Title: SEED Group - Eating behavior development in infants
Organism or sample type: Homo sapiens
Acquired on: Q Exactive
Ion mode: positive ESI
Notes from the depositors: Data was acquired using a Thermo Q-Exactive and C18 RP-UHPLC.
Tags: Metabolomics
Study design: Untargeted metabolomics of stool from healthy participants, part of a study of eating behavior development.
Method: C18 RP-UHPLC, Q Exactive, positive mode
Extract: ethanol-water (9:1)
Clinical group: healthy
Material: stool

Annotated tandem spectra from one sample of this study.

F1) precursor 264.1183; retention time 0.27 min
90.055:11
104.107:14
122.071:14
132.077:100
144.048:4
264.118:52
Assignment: Composition C9H18N3O6+; not identified further. This ion alone may not settle the call.
Peak assignments: 264.118 C9H18N3O6+ (precursor); 132.077 C4H10N3O2+; 122.071 C6H8N3+; 104.107 C5H14NO+; 90.055 C3H8NO2+

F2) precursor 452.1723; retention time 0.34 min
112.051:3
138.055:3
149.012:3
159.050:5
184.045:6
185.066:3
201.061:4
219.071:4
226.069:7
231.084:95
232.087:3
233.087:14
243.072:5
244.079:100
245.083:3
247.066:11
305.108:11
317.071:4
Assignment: No annotation.

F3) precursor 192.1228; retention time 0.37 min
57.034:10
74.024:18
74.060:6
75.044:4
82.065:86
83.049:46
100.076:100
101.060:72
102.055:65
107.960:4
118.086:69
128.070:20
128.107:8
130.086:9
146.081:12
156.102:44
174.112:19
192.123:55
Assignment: Composition C8H18NO4+; not identified further. Class: Carboxylic acids and derivatives.
Peak assignments: 192.123 C8H18NO4+ (precursor); 174.112 C8H16NO3+; 156.102 C8H14NO2+; 146.081 C6H12NO3+; 130.086 C6H12NO2+; 128.107 C7H14NO+; 128.070 C6H10NO2+; 118.086 C5H12NO2+; 102.055 C4H8NO2+; 101.060 C5H9O2+; 100.076 C5H10NO+; 83.049 C5H7O+; 82.065 C5H8N+; 75.044 C3H7O2+; 74.060 C3H8NO+; 74.024 C2H4NO2+; 57.034 C3H5O+

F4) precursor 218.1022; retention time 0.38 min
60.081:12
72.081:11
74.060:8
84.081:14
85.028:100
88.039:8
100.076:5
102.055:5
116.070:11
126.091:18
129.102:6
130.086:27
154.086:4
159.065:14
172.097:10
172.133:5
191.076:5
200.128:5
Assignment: Likely formula C9H15NO5 ([M+H]+, ion C9H16NO5+).
Structure candidates for C9H15NO5 [M+H]+, most likely first: 2-(propanoylamino)hexanedioic acid, CCC(=O)NC(CCCC(=O)O)C(=O)O (in silico) (0.07); 2-(butanoylamino)pentanedioic acid, CCCC(=O)NC(CCC(=O)O)C(=O)O (0.06); 2-acetamido-5-ethoxy-5-oxopentanoic acid, CCOC(=O)CCC(NC(C)=O)C(=O)O (0.04); (3-carboxy-2-oxaldehydoyloxypropyl)-trimethylazanium, C[N+](C)(C)CC(CC(=O)[O-])OC(=O)C=O (0.04); none of these (0.79)
Peak assignments: 172.097 C8H14NO3+; 159.065 C7H11O4+; 154.086 C8H12NO2+; 130.086 C6H12NO2+; 126.091 C7H12NO+; 116.070 C5H10NO2+; 102.055 C4H8NO2+; 100.076 C5H10NO+; 88.039 C3H6NO2+; 85.028 C4H5O2+; 84.081 C5H10N+; 74.060 C3H8NO+; 72.081 C4H10N+; 60.081 C3H10N+

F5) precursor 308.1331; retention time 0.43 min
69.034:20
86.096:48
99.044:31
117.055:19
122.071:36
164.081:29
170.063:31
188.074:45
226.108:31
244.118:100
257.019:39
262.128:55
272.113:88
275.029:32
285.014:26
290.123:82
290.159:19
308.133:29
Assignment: Composition C12H22NO8+; not identified further.
Peak assignments: 308.133 C12H22NO8+ (precursor); 290.123 C12H20NO7+; 272.113 C12H18NO6+; 262.128 C11H20NO6+; 244.118 C11H18NO5+; 226.108 C11H16NO4+; 117.055 C5H9O3+; 99.044 C5H7O2+; 86.096 C5H12N+; 69.034 C4H5O+
